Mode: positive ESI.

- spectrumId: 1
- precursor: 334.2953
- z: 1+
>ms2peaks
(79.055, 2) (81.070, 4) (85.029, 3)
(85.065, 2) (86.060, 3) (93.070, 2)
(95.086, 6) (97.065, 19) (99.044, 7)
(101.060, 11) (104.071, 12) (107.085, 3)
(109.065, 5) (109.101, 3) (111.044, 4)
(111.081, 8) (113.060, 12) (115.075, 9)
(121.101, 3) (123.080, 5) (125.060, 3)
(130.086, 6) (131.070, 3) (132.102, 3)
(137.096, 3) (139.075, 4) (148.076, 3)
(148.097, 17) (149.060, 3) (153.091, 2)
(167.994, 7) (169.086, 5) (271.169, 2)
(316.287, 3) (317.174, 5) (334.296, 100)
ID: Best ion formula, uncertain: C18H40NO4+. Eluted at 554 s.
Fragment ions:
m/z 334.296 C18H40NO4+ precursor
m/z 153.091 C9H13O2+ (loss of C9H27NO2)
m/z 148.097 C6H14NO3+ (loss of C12H26O)
m/z 139.075 C8H11O2+ (loss of C10H29NO2)
m/z 137.096 C9H13O+ (loss of C9H27NO3)
m/z 132.102 C6H14NO2+
m/z 131.070 C6H11O3+
m/z 130.086 C6H12NO2+
m/z 125.060 C7H9O2+
m/z 123.080 C8H11O+
m/z 121.101 C9H13+
m/z 115.075 C6H11O2+
m/z 113.060 C6H9O2+
m/z 111.081 C7H11O+
m/z 111.044 C6H7O2+
m/z 109.101 C8H13+
m/z 109.065 C7H9O+
m/z 107.085 C8H11+
m/z 104.071 C4H10NO2+
m/z 101.060 C5H9O2+
m/z 99.044 C5H7O2+
m/z 97.065 C6H9O+
m/z 95.086 C7H11+
m/z 93.070 C7H9+
m/z 86.060 C4H8NO+
m/z 85.065 C5H9O+
m/z 85.029 C4H5O2+
m/z 81.070 C6H9+
m/z 79.055 C6H7+

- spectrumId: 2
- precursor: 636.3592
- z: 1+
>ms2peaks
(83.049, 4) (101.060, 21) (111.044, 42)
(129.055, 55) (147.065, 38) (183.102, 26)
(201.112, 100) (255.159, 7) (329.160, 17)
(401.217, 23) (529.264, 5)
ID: Likely formula C30H50O13 ([M+NH4]+, ion C30H54NO13+). Eluted at 558 s.
Candidates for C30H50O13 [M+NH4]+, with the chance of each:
O=C(O)CCCCC(=O)OCCCCOC(=O)CCCCC(=O)OCCCCOC(=O)CCCCC(=O)OCCCCO (in silico) (0.19)
not listed (0.81)
Fragment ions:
m/z 401.217 C20H33O8+
m/z 329.160 C16H25O7+
m/z 255.159 C14H23O4+
m/z 201.112 C10H17O4+
m/z 183.102 C10H15O3+
m/z 147.065 C6H11O4+
m/z 129.055 C6H9O3+
m/z 111.044 C6H7O2+
m/z 101.060 C5H9O2+
m/z 83.049 C5H7O+

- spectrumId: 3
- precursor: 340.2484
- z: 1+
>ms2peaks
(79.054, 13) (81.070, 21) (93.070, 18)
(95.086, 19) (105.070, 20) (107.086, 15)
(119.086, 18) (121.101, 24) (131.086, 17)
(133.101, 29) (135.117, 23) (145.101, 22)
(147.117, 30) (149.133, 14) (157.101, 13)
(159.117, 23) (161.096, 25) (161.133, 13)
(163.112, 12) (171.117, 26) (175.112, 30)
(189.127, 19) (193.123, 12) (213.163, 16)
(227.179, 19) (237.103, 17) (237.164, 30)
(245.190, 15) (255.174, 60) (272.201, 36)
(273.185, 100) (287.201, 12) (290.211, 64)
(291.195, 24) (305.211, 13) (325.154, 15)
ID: The ion is C19H34NO4+. Eluted at 561 s.
Fragment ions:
m/z 305.211 C19H29O3+ (loss of H2O + NH3)
m/z 291.195 C18H27O3+ (loss of CH7NO)
m/z 290.211 C18H28NO2+ (loss of CH6O2)
m/z 287.201 C19H27O2+ (loss of 2 H2O + NH3)
m/z 273.185 C18H25O2+ (loss of CH9NO2)
m/z 272.201 C18H26NO+ (loss of CH8O3)
m/z 255.174 C18H23O+ (loss of CH11NO3)
m/z 245.190 C17H25O+ (loss of C2H9NO3)
m/z 237.164 C18H21+ (loss of CH13NO4)
m/z 227.179 C17H23+ (loss of C2H11NO4)
m/z 213.163 C16H21+ (loss of C3H13NO4)
m/z 193.123 C12H17O2+ (loss of C7H17NO2)
m/z 175.112 C12H15O+ (loss of C7H19NO3)
m/z 171.117 C13H15+ (loss of C6H19NO4)
m/z 163.112 C11H15O+ (loss of C8H19NO3)
m/z 161.133 C12H17+ (loss of C7H17NO4)
m/z 161.096 C11H13O+ (loss of C8H21NO3)
m/z 159.117 C12H15+ (loss of C7H19NO4)
m/z 157.101 C12H13+ (loss of C7H21NO4)
m/z 149.133 C11H17+ (loss of C8H17NO4)
m/z 147.117 C11H15+ (loss of C8H19NO4)
m/z 145.101 C11H13+ (loss of C8H21NO4)
m/z 135.117 C10H15+
m/z 133.101 C10H13+
m/z 131.086 C10H11+
m/z 121.101 C9H13+
m/z 119.086 C9H11+
m/z 107.086 C8H11+
m/z 105.070 C8H9+
m/z 95.086 C7H11+
m/z 93.070 C7H9+
m/z 81.070 C6H9+
m/z 79.054 C6H7+

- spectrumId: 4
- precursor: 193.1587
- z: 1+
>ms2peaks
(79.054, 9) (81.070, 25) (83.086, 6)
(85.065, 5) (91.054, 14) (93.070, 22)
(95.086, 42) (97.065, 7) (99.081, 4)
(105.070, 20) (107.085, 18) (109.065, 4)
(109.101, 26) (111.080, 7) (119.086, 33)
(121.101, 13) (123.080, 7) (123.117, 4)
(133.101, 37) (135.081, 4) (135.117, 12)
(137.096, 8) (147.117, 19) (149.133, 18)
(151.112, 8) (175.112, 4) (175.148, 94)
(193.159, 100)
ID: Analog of b-Caryophyllene oxide (C=C1CCC2OC2(C)CCC2C1CC2(C)C); mass difference -28.0313, -C2H4. That gives C13H20O ([M+H]+). The formula is firmer than the structure. Eluted at 562 s.
Fragment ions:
m/z 193.159 C13H21O+ precursor
m/z 175.148 C13H19+ (loss of H2O)
m/z 151.112 C10H15O+ (loss of C3H6)
m/z 149.133 C11H17+ (loss of C2H4O)
m/z 147.117 C11H15+ (loss of C2H6O)
m/z 137.096 C9H13O+ (loss of C4H8)
m/z 135.117 C10H15+ (loss of C3H6O)
m/z 133.101 C10H13+ (loss of C3H8O)
m/z 123.117 C9H15+ (loss of C4H6O)
m/z 123.080 C8H11O+ (loss of C5H10)
m/z 121.101 C9H13+ (loss of C4H8O)
m/z 119.086 C9H11+ (loss of C4H10O)
m/z 111.080 C7H11O+ (loss of C6H10)
m/z 109.101 C8H13+ (loss of C5H8O)
m/z 109.065 C7H9O+ (loss of C6H12)
m/z 107.085 C8H11+ (loss of C5H10O)
m/z 105.070 C8H9+ (loss of C5H12O)
m/z 97.065 C6H9O+ (loss of C7H12)
m/z 95.086 C7H11+ (loss of C6H10O)
m/z 93.070 C7H9+ (loss of C6H12O)
m/z 91.054 C7H7+ (loss of C6H14O)
m/z 85.065 C5H9O+ (loss of C8H12)
m/z 83.086 C6H11+ (loss of C7H10O)
m/z 81.070 C6H9+ (loss of C7H12O)
m/z 79.054 C6H7+ (loss of C7H14O)

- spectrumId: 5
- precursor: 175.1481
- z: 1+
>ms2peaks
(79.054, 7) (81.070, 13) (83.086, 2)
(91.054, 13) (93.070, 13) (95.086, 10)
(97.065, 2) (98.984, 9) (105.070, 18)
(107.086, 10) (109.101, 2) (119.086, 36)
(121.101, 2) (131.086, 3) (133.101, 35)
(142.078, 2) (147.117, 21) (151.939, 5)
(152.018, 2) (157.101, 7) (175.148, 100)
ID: The ion is C13H19+. May be an in-source fragment. Eluted at 563 s.
Fragment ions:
m/z 175.148 C13H19+ precursor
m/z 147.117 C11H15+ (loss of C2H4)
m/z 133.101 C10H13+ (loss of C3H6)
m/z 131.086 C10H11+ (loss of C3H8)
m/z 121.101 C9H13+ (loss of C4H6)
m/z 119.086 C9H11+ (loss of C4H8)
m/z 109.101 C8H13+ (loss of C5H6)
m/z 107.086 C8H11+ (loss of C5H8)
m/z 105.070 C8H9+ (loss of C5H10)
m/z 95.086 C7H11+ (loss of C6H8)
m/z 93.070 C7H9+ (loss of C6H10)
m/z 91.054 C7H7+ (loss of C6H12)
m/z 83.086 C6H11+ (loss of C7H8)
m/z 81.070 C6H9+ (loss of C7H10)
m/z 79.054 C6H7+ (loss of C7H12)

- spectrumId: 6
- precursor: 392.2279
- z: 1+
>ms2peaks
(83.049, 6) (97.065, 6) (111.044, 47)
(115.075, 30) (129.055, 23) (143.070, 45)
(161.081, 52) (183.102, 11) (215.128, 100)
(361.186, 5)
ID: Likely formula C18H30O8 ([M+NH4]+, ion C18H34NO8+). Eluted at 569 s.
Candidates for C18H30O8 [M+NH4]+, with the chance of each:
COC(=O)CCCCC(=O)OCCCCOC(=O)CCCCC(=O)OC (0.31)
not listed (0.69)
Fragment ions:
m/z 361.186 C17H29O8+ (loss of CH5N)
m/z 215.128 C11H19O4+ (loss of C7H15NO4)
m/z 183.102 C10H15O3+
m/z 161.081 C7H13O4+
m/z 143.070 C7H11O3+
m/z 129.055 C6H9O3+
m/z 115.075 C6H11O2+
m/z 111.044 C6H7O2+
m/z 97.065 C6H9O+
m/z 83.049 C5H7O+

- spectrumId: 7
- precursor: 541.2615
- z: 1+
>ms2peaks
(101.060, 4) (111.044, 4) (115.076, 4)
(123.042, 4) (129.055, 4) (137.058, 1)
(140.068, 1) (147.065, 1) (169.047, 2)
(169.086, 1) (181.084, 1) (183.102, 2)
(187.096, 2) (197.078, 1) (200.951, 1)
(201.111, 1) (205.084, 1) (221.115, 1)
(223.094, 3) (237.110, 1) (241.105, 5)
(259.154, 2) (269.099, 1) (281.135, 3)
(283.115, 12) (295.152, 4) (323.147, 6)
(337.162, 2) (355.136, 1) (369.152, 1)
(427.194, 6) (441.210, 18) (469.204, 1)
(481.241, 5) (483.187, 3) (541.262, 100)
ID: Likely formula C25H42O11 ([M+Na]+, ion C25H42NaO11+). This ion alone may not settle the call. Eluted at 571 s.
Fragment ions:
m/z 541.262 C25H42NaO11+ precursor
m/z 481.241 C23H38NaO9+ (loss of C2H4O2)
m/z 469.204 C21H34NaO10+ (loss of C4H8O)
m/z 441.210 C20H34NaO9+ (loss of C5H8O2)
m/z 427.194 C19H32NaO9+ (loss of C6H10O2)
m/z 369.152 C16H26NaO8+ (loss of C9H16O3)
m/z 355.136 C15H24NaO8+ (loss of C10H18O3)
m/z 337.162 C16H26NaO6+
m/z 323.147 C15H24NaO6+
m/z 295.152 C14H24NaO5+
m/z 283.115 C12H20NaO6+
m/z 281.135 C13H22NaO5+
m/z 269.099 C11H18NaO6+
m/z 259.154 C13H23O5+
m/z 241.105 C10H18NaO5+
m/z 237.110 C11H18NaO4+
m/z 223.094 C10H16NaO4+
m/z 221.115 C11H18NaO3+
m/z 205.084 C10H14NaO3+
m/z 200.951 C2HO11+
m/z 197.078 C8H14NaO4+
m/z 187.096 C9H15O4+
m/z 183.102 C10H15O3+
m/z 181.084 C8H14NaO3+
m/z 169.086 C9H13O3+
m/z 169.047 C6H10NaO4+
m/z 147.065 C6H11O4+
m/z 137.058 C6H10NaO2+
m/z 129.055 C6H9O3+
m/z 123.042 C5H8NaO2+
m/z 115.076 C6H11O2+
m/z 111.044 C6H7O2+
m/z 101.060 C5H9O2+

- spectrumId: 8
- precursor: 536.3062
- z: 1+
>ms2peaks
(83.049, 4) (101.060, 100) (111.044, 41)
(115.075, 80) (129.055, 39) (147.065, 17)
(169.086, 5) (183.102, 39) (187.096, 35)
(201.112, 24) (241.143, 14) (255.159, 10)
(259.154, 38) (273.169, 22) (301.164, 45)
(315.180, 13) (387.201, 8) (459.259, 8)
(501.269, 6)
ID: Likely formula C25H42O11 ([M+NH4]+, ion C25H46NO11+). Eluted at 571 s.
Fragment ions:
m/z 501.269 C25H41O10+ (loss of H2O + NH3)
m/z 459.259 C23H39O9+ (loss of C2H7NO2)
m/z 387.201 C19H31O8+ (loss of C6H15NO3)
m/z 315.180 C16H27O6+
m/z 301.164 C15H25O6+
m/z 273.169 C14H25O5+
m/z 259.154 C13H23O5+
m/z 255.159 C14H23O4+
m/z 241.143 C13H21O4+
m/z 201.112 C10H17O4+
m/z 187.096 C9H15O4+
m/z 183.102 C10H15O3+
m/z 169.086 C9H13O3+
m/z 147.065 C6H11O4+
m/z 129.055 C6H9O3+
m/z 115.075 C6H11O2+
m/z 111.044 C6H7O2+
m/z 101.060 C5H9O2+
m/z 83.049 C5H7O+

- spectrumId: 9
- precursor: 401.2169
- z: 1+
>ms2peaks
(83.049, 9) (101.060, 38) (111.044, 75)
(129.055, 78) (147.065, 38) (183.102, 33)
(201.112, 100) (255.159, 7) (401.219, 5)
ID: The ion is C20H33O8+. Eluted at 572 s.
Fragment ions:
m/z 401.219 C20H33O8+ precursor
m/z 255.159 C14H23O4+ (loss of C6H10O4)
m/z 201.112 C10H17O4+
m/z 183.102 C10H15O3+
m/z 147.065 C6H11O4+
m/z 129.055 C6H9O3+
m/z 111.044 C6H7O2+
m/z 101.060 C5H9O2+
m/z 83.049 C5H7O+

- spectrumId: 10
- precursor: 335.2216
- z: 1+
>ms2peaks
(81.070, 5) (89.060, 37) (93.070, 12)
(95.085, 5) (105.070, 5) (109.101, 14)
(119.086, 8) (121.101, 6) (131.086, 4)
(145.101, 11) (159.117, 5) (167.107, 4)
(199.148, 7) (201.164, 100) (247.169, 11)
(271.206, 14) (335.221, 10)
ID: The ion is C20H31O4+. Eluted at 573 s.
Fragment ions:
m/z 335.221 C20H31O4+ precursor
m/z 271.206 C19H27O+ (loss of CH2O2 + H2O)
m/z 247.169 C16H23O2+ (loss of C4H8O2)
m/z 201.164 C15H21+ (loss of C5H10O4)
m/z 199.148 C15H19+ (loss of C5H12O4)
m/z 167.107 C10H15O2+ (loss of C10H16O2)
m/z 159.117 C12H15+ (loss of C8H16O4)
m/z 145.101 C11H13+ (loss of C9H18O4)
m/z 131.086 C10H11+
m/z 121.101 C9H13+
m/z 119.086 C9H11+
m/z 109.101 C8H13+
m/z 105.070 C8H9+
m/z 95.085 C7H11+
m/z 93.070 C7H9+
m/z 81.070 C6H9+

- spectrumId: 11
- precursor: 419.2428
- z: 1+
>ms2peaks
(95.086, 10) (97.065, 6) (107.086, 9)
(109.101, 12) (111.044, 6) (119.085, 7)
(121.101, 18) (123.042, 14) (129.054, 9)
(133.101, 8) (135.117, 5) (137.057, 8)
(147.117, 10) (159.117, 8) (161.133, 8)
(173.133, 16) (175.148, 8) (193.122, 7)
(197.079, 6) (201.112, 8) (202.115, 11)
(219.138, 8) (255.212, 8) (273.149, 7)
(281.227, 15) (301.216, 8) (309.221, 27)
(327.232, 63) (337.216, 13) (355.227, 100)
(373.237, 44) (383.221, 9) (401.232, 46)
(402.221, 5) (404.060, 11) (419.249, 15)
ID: The ion is C24H35O6+. Eluted at 577 s.
Fragment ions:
m/z 401.232 C24H33O5+ (loss of H2O)
m/z 383.221 C24H31O4+ (loss of 2 H2O)
m/z 373.237 C23H33O4+ (loss of CH2O2)
m/z 355.227 C23H31O3+ (loss of CH2O2 + H2O)
m/z 337.216 C23H29O2+ (loss of CH6O4)
m/z 327.232 C22H31O2+ (loss of C2H4O4)
m/z 309.221 C22H29O+ (loss of C2H6O5)
m/z 301.216 C20H29O2+ (loss of C4H6O4)
m/z 281.227 C21H29+ (loss of C3H6O6)
m/z 273.149 C17H21O3+ (loss of C7H14O3)
m/z 219.138 C14H19O2+
m/z 201.112 C10H17O4+
m/z 193.122 C12H17O2+
m/z 175.148 C13H19+
m/z 173.133 C13H17+
m/z 161.133 C12H17+
m/z 159.117 C12H15+
m/z 147.117 C11H15+
m/z 135.117 C10H15+
m/z 133.101 C10H13+
m/z 129.054 C6H9O3+
m/z 121.101 C9H13+
m/z 119.085 C9H11+
m/z 111.044 C6H7O2+
m/z 109.101 C8H13+
m/z 107.086 C8H11+
m/z 97.065 C6H9O+
m/z 95.086 C7H11+

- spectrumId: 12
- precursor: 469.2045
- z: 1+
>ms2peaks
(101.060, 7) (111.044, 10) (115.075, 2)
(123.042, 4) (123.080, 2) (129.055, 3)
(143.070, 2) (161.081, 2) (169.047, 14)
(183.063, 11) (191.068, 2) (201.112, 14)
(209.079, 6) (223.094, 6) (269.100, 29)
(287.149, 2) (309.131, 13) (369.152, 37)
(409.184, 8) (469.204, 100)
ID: Likely formula C21H34O10 ([M+Na]+, ion C21H34NaO10+). Eluted at 579 s.
Fragment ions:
m/z 469.204 C21H34NaO10+ precursor
m/z 409.184 C19H30NaO8+ (loss of C2H4O2)
m/z 369.152 C16H26NaO8+ (loss of C5H8O2)
m/z 309.131 C14H22NaO6+ (loss of C7H12O4)
m/z 287.149 C14H23O6+ (loss of C7H11NaO4)
m/z 269.100 C11H18NaO6+
m/z 223.094 C10H16NaO4+
m/z 209.079 C9H14NaO4+
m/z 201.112 C10H17O4+
m/z 191.068 C9H12NaO3+
m/z 183.063 C7H12NaO4+
m/z 169.047 C6H10NaO4+
m/z 161.081 C7H13O4+
m/z 143.070 C7H11O3+
m/z 129.055 C6H9O3+
m/z 123.080 C8H11O+
m/z 123.042 C5H8NaO2+
m/z 115.075 C6H11O2+
m/z 111.044 C6H7O2+
m/z 101.060 C5H9O2+

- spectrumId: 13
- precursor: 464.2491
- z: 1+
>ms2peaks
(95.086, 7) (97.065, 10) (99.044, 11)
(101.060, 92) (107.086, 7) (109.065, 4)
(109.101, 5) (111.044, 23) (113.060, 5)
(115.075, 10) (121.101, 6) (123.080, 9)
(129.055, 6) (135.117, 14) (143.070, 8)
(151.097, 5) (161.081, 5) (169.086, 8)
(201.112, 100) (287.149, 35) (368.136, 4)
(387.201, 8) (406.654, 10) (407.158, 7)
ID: Likely formula C21H34O10 ([M+NH4]+, ion C21H38NO10+). This ion alone may not settle the call. Eluted at 580 s.
Fragment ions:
m/z 387.201 C19H31O8+ (loss of C2H7NO2)
m/z 287.149 C14H23O6+ (loss of C7H15NO4)
m/z 201.112 C10H17O4+
m/z 169.086 C9H13O3+
m/z 161.081 C7H13O4+
m/z 151.097 C6H15O4+
m/z 143.070 C7H11O3+
m/z 135.117 C10H15+
m/z 129.055 C6H9O3+
m/z 123.080 C8H11O+
m/z 121.101 C9H13+
m/z 115.075 C6H11O2+
m/z 113.060 C6H9O2+
m/z 111.044 C6H7O2+
m/z 109.101 C8H13+
m/z 109.065 C7H9O+
m/z 107.086 C8H11+
m/z 101.060 C5H9O2+
m/z 99.044 C5H7O2+
m/z 97.065 C6H9O+
m/z 95.086 C7H11+

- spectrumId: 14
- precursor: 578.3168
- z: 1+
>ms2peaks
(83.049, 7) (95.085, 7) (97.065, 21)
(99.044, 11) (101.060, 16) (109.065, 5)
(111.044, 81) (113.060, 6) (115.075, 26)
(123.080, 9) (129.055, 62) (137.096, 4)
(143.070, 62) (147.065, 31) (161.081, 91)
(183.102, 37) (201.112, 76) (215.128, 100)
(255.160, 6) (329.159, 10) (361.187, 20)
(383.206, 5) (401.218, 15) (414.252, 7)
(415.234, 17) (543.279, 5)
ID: Likely formula C27H44O12 ([M+NH4]+, ion C27H48NO12+). Eluted at 581 s.
Candidates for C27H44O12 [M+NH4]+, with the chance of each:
COC(=O)CCCCC(=O)OCCCCOC(=O)CCCCC(=O)OCCCCOC(=O)CCCCC(=O)O (in silico) (0.15)
not listed (0.85)
Fragment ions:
m/z 543.279 C27H43O11+ (loss of H2O + NH3)
m/z 415.234 C21H35O8+ (loss of C6H13NO4)
m/z 401.218 C20H33O8+ (loss of C7H15NO4)
m/z 383.206 C20H31O7+ (loss of C7H17NO5)
m/z 361.187 C17H29O8+
m/z 329.159 C16H25O7+
m/z 255.160 C14H23O4+
m/z 215.128 C11H19O4+
m/z 201.112 C10H17O4+
m/z 183.102 C10H15O3+
m/z 161.081 C7H13O4+
m/z 147.065 C6H11O4+
m/z 143.070 C7H11O3+
m/z 137.096 C9H13O+
m/z 129.055 C6H9O3+
m/z 123.080 C8H11O+
m/z 115.075 C6H11O2+
m/z 113.060 C6H9O2+
m/z 111.044 C6H7O2+
m/z 109.065 C7H9O+
m/z 101.060 C5H9O2+
m/z 99.044 C5H7O2+
m/z 97.065 C6H9O+
m/z 95.085 C7H11+
m/z 83.049 C5H7O+

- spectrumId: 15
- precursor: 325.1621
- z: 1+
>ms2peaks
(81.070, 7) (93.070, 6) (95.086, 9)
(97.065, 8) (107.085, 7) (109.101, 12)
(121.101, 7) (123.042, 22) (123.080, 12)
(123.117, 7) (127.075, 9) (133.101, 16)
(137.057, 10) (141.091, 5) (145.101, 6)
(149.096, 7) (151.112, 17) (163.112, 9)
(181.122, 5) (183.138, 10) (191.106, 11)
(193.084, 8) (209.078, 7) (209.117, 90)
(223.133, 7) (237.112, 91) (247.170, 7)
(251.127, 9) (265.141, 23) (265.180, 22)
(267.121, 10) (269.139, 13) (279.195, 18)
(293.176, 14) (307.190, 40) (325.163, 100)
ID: Likely formula C15H26O6 ([M+Na]+, ion C15H26NaO6+). Eluted at 585 s.
Fragment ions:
m/z 325.163 C15H26NaO6+ precursor
m/z 269.139 C14H21O5+ (loss of CH5NaO)
m/z 267.121 C12H20NaO5+ (loss of C3H6O)
m/z 265.141 C13H22NaO4+ (loss of C2H4O2)
m/z 251.127 C14H19O4+ (loss of CH7NaO2)
m/z 237.112 C13H17O4+ (loss of C2H9NaO2)
m/z 223.133 C13H19O3+ (loss of C2H7NaO3)
m/z 209.117 C12H17O3+ (loss of C3H9NaO3)
m/z 209.078 C9H14NaO4+ (loss of C6H12O2)
m/z 193.084 C9H14NaO3+ (loss of C6H12O3)
m/z 191.106 C12H15O2+ (loss of C3H11NaO4)
m/z 183.138 C11H19O2+ (loss of C4H7NaO4)
m/z 181.122 C11H17O2+ (loss of C4H9NaO4)
m/z 163.112 C11H15O+ (loss of C4H11NaO5)
m/z 151.112 C10H15O+ (loss of C5H11NaO5)
m/z 149.096 C10H13O+ (loss of C5H13NaO5)
m/z 145.101 C11H13+ (loss of C4H13NaO6)
m/z 141.091 C8H13O2+ (loss of C7H13NaO4)
m/z 137.057 C6H10NaO2+ (loss of C9H16O4)
m/z 133.101 C10H13+ (loss of C5H13NaO6)
m/z 127.075 C7H11O2+ (loss of C8H15NaO4)
m/z 123.117 C9H15+
m/z 123.080 C8H11O+
m/z 123.042 C5H8NaO2+
m/z 121.101 C9H13+
m/z 109.101 C8H13+
m/z 107.085 C8H11+
m/z 97.065 C6H9O+
m/z 95.086 C7H11+
m/z 93.070 C7H9+
m/z 81.070 C6H9+

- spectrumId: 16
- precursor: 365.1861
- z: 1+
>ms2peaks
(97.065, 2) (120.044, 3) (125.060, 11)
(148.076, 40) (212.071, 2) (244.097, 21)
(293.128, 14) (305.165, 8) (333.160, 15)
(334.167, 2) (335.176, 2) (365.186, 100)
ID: Likely formula C22H24N2O3 ([M+H]+, ion C22H25N2O3+). Eluted at 589 s.
Fragment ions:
m/z 365.186 C22H25N2O3+ precursor
m/z 335.176 C21H23N2O2+ (loss of CH2O)
m/z 333.160 C21H21N2O2+ (loss of CH4O)
m/z 305.165 C20H21N2O+ (loss of C2H4O2)
m/z 293.128 C18H17N2O2+ (loss of C4H8O)
m/z 244.097 C14H14NO3+ (loss of C8H11N)
m/z 212.071 C13H10NO2+ (loss of C9H15NO)
m/z 148.076 C9H10NO+
m/z 125.060 C7H9O2+
m/z 120.044 C7H6NO+
m/z 97.065 C6H9O+

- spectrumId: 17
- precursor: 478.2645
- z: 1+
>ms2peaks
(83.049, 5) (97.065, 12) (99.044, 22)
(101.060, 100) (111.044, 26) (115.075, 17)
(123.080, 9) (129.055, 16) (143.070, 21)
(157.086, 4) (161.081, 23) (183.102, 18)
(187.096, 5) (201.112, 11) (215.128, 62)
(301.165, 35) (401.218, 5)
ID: Likely formula C22H36O10 ([M+NH4]+, ion C22H40NO10+). Eluted at 591 s.
Fragment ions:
m/z 401.218 C20H33O8+ (loss of C2H7NO2)
m/z 301.165 C15H25O6+ (loss of C7H15NO4)
m/z 215.128 C11H19O4+
m/z 201.112 C10H17O4+
m/z 187.096 C9H15O4+
m/z 183.102 C10H15O3+
m/z 161.081 C7H13O4+
m/z 157.086 C8H13O3+
m/z 143.070 C7H11O3+
m/z 129.055 C6H9O3+
m/z 123.080 C8H11O+
m/z 115.075 C6H11O2+
m/z 111.044 C6H7O2+
m/z 101.060 C5H9O2+
m/z 99.044 C5H7O2+
m/z 97.065 C6H9O+
m/z 83.049 C5H7O+

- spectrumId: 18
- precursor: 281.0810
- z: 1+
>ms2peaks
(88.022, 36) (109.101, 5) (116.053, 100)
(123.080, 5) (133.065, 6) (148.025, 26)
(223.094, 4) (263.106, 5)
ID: Likely formula C10H20N2OS3 ([M+H]+, ion C10H21N2OS3+). Eluted at 592 s.
Candidates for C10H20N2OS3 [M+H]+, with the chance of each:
S-(diethylcarbamothioylsulfanyl) N,N-diethylcarbamothioate, CCN(CC)C(=O)SSC(=S)N(CC)CC (0.27)
not listed (0.73)
Fragment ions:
m/z 223.094 C8H19N2OS2+ (loss of C2H2S)
m/z 148.025 C5H10NS2+ (loss of C5H11NOS)
m/z 133.065 C9H9O+ (loss of CH12N2S3)
m/z 123.080 C8H11O+ (loss of C2H10N2S3)
m/z 116.053 C5H10NS+ (loss of C5H11NOS2)
m/z 109.101 C8H13+ (loss of C2H8N2OS3)
m/z 88.022 C3H6NS+ (loss of C7H15NOS2)

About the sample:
Source given for the study: environmental samples
Instrument: Q Exactive
Material: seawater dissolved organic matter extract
Setting: dark incubation experiment
Extract: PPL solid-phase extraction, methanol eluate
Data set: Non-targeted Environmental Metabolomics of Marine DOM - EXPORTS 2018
